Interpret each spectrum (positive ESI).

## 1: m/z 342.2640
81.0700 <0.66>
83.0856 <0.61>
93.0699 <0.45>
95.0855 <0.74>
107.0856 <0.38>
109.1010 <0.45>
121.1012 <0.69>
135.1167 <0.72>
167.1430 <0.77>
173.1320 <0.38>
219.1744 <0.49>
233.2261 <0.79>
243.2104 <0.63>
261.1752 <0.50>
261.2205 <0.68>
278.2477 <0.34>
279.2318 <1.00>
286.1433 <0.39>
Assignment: Composition C19H36NO4+; not identified further. tR 643 s.
Annotated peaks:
  81.0700: C6H9+
  83.0856: C6H11+
  93.0699: C7H9+
  95.0855: C7H11+
  107.0856: C8H11+
  109.1010: C8H13+
  121.1012: C9H13+
  135.1167: C10H15+
  167.1430: C11H19O+
  173.1320: C13H17+
  233.2261: C17H29+
  243.2104: C18H27+
  261.2205: C18H29O+
  278.2477: C18H32NO+
  279.2318: C18H31O2+

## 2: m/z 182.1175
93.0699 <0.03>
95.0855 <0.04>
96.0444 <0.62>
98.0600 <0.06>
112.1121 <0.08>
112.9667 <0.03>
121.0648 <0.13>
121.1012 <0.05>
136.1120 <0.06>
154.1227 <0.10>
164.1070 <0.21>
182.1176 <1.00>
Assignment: Composition C10H16NO2+; not identified further. tR 644 s.
Annotated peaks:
  93.0699: C7H9+
  95.0855: C7H11+
  96.0444: C5H6NO+
  98.0600: C5H8NO+
  112.1121: C7H14N+
  121.0648: C8H9O+
  121.1012: C9H13+
  136.1120: C9H14N+
  154.1227: C9H16NO+
  164.1070: C10H14NO+
  182.1176: C10H16NO2+ (precursor)

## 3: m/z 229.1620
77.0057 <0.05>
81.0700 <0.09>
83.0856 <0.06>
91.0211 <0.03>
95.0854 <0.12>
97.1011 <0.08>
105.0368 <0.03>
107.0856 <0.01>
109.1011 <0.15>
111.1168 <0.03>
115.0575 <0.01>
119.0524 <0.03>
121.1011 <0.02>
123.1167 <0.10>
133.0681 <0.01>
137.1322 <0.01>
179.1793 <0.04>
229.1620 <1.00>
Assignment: C13H25OS+; most likely C13H24OS as [M+H]+. No structure assigned. tR 644 s.
Annotated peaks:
  77.0057: C2H5OS+
  81.0700: C6H9+
  83.0856: C6H11+
  91.0211: C3H7OS+
  95.0854: C7H11+
  97.1011: C7H13+
  105.0368: C4H9OS+
  107.0856: C8H11+
  109.1011: C8H13+
  111.1168: C8H15+
  115.0575: C6H11S+
  119.0524: C5H11OS+
  121.1011: C9H13+
  123.1167: C9H15+
  133.0681: C6H13OS+
  137.1322: C10H17+
  179.1793: C13H23+
  229.1620: C13H25OS+ (precursor)
